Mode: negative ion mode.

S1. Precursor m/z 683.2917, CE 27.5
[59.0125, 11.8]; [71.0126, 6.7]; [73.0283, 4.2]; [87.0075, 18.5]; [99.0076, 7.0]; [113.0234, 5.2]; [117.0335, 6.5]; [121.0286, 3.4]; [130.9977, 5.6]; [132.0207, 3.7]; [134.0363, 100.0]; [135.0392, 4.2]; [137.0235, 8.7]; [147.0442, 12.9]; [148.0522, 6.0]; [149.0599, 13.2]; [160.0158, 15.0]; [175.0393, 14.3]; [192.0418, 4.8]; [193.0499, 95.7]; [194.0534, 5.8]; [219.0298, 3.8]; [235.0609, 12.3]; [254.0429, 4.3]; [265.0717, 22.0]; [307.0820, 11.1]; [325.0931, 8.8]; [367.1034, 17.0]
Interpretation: Composition C33H47O15-; not identified further.
Annotated peaks: 113.0234: C5H5O3-; 130.9977: C4H3O5-; 134.0363: C8H6O2-•; 137.0235: C7H5O3-; 147.0442: C9H7O2-; 149.0599: C9H9O2-; 175.0393: C10H7O3-; 193.0499: C10H9O4-; 235.0609: C12H11O5-; 265.0717: C13H13O6-; 307.0820: C15H15O7-; 325.0931: C15H17O8-; 367.1034: C17H19O9-

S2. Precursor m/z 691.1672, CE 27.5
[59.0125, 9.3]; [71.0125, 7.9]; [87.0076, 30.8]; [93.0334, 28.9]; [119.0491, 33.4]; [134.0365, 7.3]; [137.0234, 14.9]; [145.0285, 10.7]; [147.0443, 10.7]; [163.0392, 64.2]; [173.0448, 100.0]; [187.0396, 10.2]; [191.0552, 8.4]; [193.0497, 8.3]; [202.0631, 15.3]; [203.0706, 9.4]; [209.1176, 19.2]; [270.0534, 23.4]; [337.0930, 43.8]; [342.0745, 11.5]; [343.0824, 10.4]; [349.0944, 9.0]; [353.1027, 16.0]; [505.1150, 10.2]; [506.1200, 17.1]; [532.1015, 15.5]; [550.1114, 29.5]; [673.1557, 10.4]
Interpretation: Ion C35H31O15-, likely [M-H]- of C35H32O15; structure open.
Annotated peaks: 137.0234: C7H5O3-; 145.0285: C9H5O2-; 147.0443: C9H7O2-; 163.0392: C9H7O3-; 173.0448: C7H9O5-; 187.0396: C11H7O3-; 191.0552: C7H11O6-; 193.0497: C10H9O4-; 202.0631: C12H10O3-•; 203.0706: C12H11O3-; 209.1176: C12H17O3-; 270.0534: C15H10O5-•; 337.0930: C16H17O8-; 342.0745: C18H14O7-•; 343.0824: C18H15O7-; 353.1027: C20H17O6-; 505.1150: C27H21O10-; 506.1200: C27H22O10-•; 532.1015: C28H20O11-•; 550.1114: C28H22O12-•; 673.1557: C35H29O14- loss of H2O

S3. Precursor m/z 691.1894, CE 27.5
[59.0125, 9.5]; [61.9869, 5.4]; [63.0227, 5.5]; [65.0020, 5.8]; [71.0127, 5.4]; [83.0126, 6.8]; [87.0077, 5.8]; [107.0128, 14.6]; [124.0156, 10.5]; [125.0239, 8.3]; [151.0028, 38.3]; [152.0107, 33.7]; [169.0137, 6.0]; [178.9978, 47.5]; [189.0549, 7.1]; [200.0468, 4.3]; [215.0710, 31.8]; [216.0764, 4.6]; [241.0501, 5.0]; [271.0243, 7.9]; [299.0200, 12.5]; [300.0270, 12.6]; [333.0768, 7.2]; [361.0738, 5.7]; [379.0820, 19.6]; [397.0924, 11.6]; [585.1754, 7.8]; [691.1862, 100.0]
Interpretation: Composition C32H35O17-; not identified further.
Annotated peaks: 124.0156: C6H4O3-•; 125.0239: C6H5O3-; 152.0107: C7H4O4-•; 169.0137: C7H5O5-; 189.0549: C11H9O3-; 215.0710: C13H11O3-; 241.0501: C14H9O4-; 300.0270: C15H8O7-•; 333.0768: C20H13O5-; 379.0820: C21H15O7-; 397.0924: C21H17O8-; 691.1862: C32H35O17- (precursor)
